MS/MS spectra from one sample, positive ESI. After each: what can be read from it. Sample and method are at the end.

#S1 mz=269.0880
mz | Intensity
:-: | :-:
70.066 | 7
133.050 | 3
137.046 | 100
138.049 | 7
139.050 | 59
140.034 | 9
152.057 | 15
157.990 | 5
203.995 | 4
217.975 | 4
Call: Ion C10H13N4O5+, likely [M+H]+ of C10H12N4O5; structure open. Likely class: Purine nucleosides. RT 0.4 min.
Candidates for C10H12N4O5 [M+H]+, with the chance of each: 30% Inosine, O=c1nc[nH]c2c1ncn2C1OC(CO)C(O)C1O; 11% Allopurinol riboside, OCC1OC(n2ncc3c(O)ncnc32)C(O)C1O; 59% something else
Assigned peaks: 70.066 C4H8N+; 137.046 C5H5N4O+; 139.050 C6H7N2O2+; 140.034 C6H6NO3+

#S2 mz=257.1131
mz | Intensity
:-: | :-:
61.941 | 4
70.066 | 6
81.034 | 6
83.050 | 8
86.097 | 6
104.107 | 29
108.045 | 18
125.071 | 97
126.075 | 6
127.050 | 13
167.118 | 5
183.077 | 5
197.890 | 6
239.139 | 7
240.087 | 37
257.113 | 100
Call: Ion C11H17N2O5+, likely [M+H]+ of C11H16N2O5; structure open. RT 0.4 min.
Candidates for C11H16N2O5 [M+H]+, with the chance of each: 53% 1-(beta-Ribofuranosyl)-1,4-dihydronicotinamide, NC(=O)C1=CN(C2OC(CO)C(O)C2O)C=CC1; 4% O=C(NC1OC(CO)C(O)C1O)C1=CN=CCC1; 43% something else
Assigned peaks: 70.066 C4H8N+; 81.034 C5H5O+; 83.050 C5H7O+; 86.097 C5H12N+; 104.107 C5H14NO+; 108.045 C6H6NO+; 125.071 C6H9N2O+; 127.050 C5H7N2O2+; 167.118 C9H15N2O+ loss of C2H2O4; 183.077 C8H11N2O3+ loss of C3H6O2; 240.087 C11H14NO5+ loss of NH3; 257.113 precursor

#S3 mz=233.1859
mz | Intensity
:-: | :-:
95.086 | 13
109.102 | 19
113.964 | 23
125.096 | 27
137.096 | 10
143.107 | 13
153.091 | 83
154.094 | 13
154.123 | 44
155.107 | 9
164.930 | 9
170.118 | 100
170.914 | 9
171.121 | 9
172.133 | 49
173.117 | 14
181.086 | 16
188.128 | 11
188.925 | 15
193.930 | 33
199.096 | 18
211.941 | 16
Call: The ion is C11H25N2O3+. Another ion of the same compound would help confirm this. RT 2.5 min.
Assigned peaks: 95.086 C7H11+; 109.102 C8H13+; 125.096 C8H13O+; 137.096 C9H13O+ loss of C2H12N2O2; 143.107 C8H15O2+ loss of C3H10N2O; 154.123 C9H16NO+ loss of C2H9NO2; 155.107 C9H15O2+ loss of C2H10N2O; 170.118 C9H16NO2+ loss of C2H9NO; 172.133 C9H18NO2+ loss of C2H7NO; 173.117 C9H17O3+ loss of C2H8N2; 188.128 C9H18NO3+ loss of C2H7N

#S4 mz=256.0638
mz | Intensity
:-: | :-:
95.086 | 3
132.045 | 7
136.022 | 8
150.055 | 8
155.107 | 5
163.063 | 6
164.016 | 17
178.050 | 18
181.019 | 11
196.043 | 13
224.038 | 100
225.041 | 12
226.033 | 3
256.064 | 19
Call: Ion C11H14NO4S+, likely [M+H]+ of C11H13NO4S; structure open. RT 3.3 min.
Assigned peaks: 132.045 C8H6NO+; 136.022 C7H6NS+; 150.055 C8H8NO2+; 164.016 C8H6NOS+ loss of C3H8O3; 178.050 C9H8NO3+ loss of C2H6OS; 181.019 C8H7NO2S+•; 196.043 C9H10NO2S+ loss of C2H4O2; 224.038 C10H10NO3S+ loss of CH4O; 256.064 precursor

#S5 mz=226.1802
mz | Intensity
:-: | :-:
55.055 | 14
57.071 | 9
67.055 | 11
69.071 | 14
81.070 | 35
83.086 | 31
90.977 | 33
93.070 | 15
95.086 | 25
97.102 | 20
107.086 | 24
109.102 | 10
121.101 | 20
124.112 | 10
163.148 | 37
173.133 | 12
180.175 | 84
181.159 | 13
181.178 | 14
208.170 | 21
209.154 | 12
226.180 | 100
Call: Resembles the [M+H-H2O]+ spectrum of FA 13:1;O2 (m/z 227.1642); the precursor differs by +HN -O. Ion formula C13H24NO2+. Most simply O replaced by NH (such as acid to amide), position undetermined. Treat the relationship as a lead only. RT 3.8 min.
Assigned peaks: 55.055 C4H7+; 57.071 C4H9+; 67.055 C5H7+; 69.071 C5H9+; 81.070 C6H9+; 83.086 C6H11+; 93.070 C7H9+; 95.086 C7H11+; 97.102 C7H13+; 107.086 C8H11+; 109.102 C8H13+; 121.101 C9H13+; 124.112 C8H14N+; 163.148 C12H19+ loss of CH5NO2; 180.175 C12H22N+ loss of CH2O2; 181.159 C12H21O+ loss of CH3NO; 226.180 precursor

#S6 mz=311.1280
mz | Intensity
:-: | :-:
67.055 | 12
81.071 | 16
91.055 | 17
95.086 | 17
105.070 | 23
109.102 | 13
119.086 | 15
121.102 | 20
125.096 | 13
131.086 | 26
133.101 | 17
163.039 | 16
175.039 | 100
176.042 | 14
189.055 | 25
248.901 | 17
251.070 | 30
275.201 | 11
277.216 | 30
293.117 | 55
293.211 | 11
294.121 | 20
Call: Best ion formula, uncertain: C19H19O4+. Likely class: Coumarins and derivatives. RT 4.3 min.
Assigned peaks: 67.055 C5H7+; 81.071 C6H9+; 91.055 C7H7+; 95.086 C7H11+; 105.070 C8H9+; 109.102 C8H13+; 119.086 C9H11+; 121.102 C9H13+; 125.096 C8H13O+; 131.086 C10H11+; 133.101 C10H13+; 163.039 C9H7O3+; 175.039 C10H7O3+; 189.055 C11H9O3+; 251.070 C16H11O3+ loss of C3H8O; 293.117 C19H17O3+ loss of H2O

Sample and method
Species: Homo sapiens
Acquired on: Q Exactive
Study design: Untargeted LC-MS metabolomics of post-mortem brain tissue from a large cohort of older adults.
Sample: material: brain tissue
Study: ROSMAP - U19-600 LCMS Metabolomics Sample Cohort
Keywords: brain
